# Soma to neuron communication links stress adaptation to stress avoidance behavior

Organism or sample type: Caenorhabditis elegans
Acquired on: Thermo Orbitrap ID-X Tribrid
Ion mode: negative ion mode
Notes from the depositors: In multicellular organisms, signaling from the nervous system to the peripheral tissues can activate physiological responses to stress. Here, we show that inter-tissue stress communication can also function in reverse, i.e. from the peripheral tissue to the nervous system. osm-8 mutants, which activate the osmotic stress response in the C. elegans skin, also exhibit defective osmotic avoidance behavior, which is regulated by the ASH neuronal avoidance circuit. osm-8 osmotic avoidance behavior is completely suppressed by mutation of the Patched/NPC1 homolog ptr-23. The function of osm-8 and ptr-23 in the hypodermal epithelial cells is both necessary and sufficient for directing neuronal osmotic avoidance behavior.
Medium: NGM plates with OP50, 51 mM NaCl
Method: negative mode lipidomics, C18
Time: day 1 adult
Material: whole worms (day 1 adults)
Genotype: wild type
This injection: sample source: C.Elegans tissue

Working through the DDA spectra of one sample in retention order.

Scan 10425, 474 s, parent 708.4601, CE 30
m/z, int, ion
83.0676, 2, 
106.0744, 3, 
140.0120, 8, C2H7NO4P-
196.0388, 8, C5H11NO5P-
203.1812, 4, C15H23-
227.2016, 72, C14H27O2-
257.2278, 22, C19H29-
301.1720, 3, 
301.2172, 100, C20H29O2-
301.2620, 4, 
302.2209, 7, 
424.2487, 11, 
555.6851, 3, 
708.4623, 6, precursor
Interpretation: phosphatidylethanolamine; PE 14:0_20:5; C39H68NO8P; [M-H]-. Double-bond positions are not determined.

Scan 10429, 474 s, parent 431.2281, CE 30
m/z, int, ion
59.0137, 100, C2H3O2-
87.0087, 20, C3H3O3-
97.0664, 17, C6H9O-
112.1312, 15, 
155.0719, 20, C8H11O3-
309.7168, 16, 
341.7654, 19, 
Interpretation: The ion is C21H35O9-. Estimated probability 1.00.

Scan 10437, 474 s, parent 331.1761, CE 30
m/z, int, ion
57.0348, 8, C3H5O-
59.0138, 100, C2H3O2-
63.9748, 7, 
87.0091, 13, C3H3O3-
113.0611, 9, C6H9O2-
119.0221, 7, 
221.0701, 7, 
327.0555, 8, 
331.1762, 14, precursor
Interpretation: The ion is C16H27O7-. Estimated probability 0.98.

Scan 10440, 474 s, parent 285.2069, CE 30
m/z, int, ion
59.0138, 70, C2H3O2-
267.1617, 19, 
267.1967, 33, C16H27O3-
285.2073, 100, precursor
Interpretation: The ion is C16H29O4-. Estimated probability 0.99.

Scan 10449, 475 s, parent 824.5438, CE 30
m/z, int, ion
168.0430, 5, C4H11NO4P-
224.0693, 3, 
241.2173, 100, C15H29O2-
242.2205, 4, 
257.2273, 5, C19H29-
265.2173, 4, C17H29O2-
267.2328, 11, C17H31O2-
275.2014, 11, C18H27O2-
277.2173, 3, 
301.2172, 31, C20H29O2-
466.2945, 2, 
526.2935, 4, 
750.5081, 25, C42H73NO8P-
751.5111, 3, 
Interpretation: Level 3: PC 35:5 | C43H76NO8P | [M+CH3COO]-.

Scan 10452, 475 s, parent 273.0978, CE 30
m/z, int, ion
59.0138, 100, C2H3O2-
87.0089, 47, C3H3O3-
213.0774, 64, C10H13O5-
273.1002, 43, precursor
Interpretation: The ion is C12H17O7-. Estimated probability 0.99.

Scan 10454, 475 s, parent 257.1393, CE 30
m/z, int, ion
59.0140, 45, C2H3O2-
87.0089, 71, C3H3O3-
151.1122, 42, C10H15O-
153.0918, 84, C9H13O2-
155.0718, 40, C8H11O3-
213.1134, 46, C11H17O4-
257.1399, 100, precursor
Interpretation: The ion is C13H21O5-. Estimated probability 0.98.

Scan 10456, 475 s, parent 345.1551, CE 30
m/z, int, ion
59.0138, 100, C2H3O2-
73.0294, 22, C3H5O2-
87.0085, 24, C3H3O3-
97.0655, 16, C6H9O-
113.0611, 38, C6H9O2-
284.7657, 16, 
345.1548, 28, precursor
Interpretation: The ion is C16H25O8-. Estimated probability 0.97.

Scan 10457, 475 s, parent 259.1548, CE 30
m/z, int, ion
51.0276, 15, 
57.0348, 22, C3H5O-
59.0139, 44, C2H3O2-
69.1004, 13, 
87.0084, 100, C3H3O3-
99.0451, 24, C5H7O2-
113.0608, 16, C6H9O2-
120.9615, 15, 
143.0710, 18, C7H11O3-
241.0674, 14, 
259.1550, 45, precursor
Interpretation: The ion is C13H23O5-. Estimated probability 1.00.

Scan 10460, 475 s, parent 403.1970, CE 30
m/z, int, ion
59.0138, 100, C2H3O2-
87.0088, 15, C3H3O3-
97.0655, 35, C6H9O-
113.0606, 31, C6H9O2-
189.0625, 15, 
Interpretation: The ion is C19H31O9-. Estimated probability 0.99.

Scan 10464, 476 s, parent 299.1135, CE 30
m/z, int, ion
59.0137, 100, C2H3O2-
73.0297, 34, C3H5O2-
87.0090, 80, C3H3O3-
281.1784, 37, 
Interpretation: The ion is C14H19O7-. Estimated probability 0.91.

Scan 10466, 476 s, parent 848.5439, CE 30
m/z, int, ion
108.1282, 4, 
154.1230, 4, C9H16NO-
179.9474, 4, 
257.2269, 6, C19H29-
279.2327, 100, C18H31O2-
280.2352, 6, 
301.2180, 35, C20H29O2-
444.5444, 4, 
526.2961, 5, 
701.0090, 4, 
788.5233, 14, C45H75NO8P-
Interpretation: phosphatidylcholine; PC 18:2_20:5; C46H78NO8P; [M+HCOO]-.
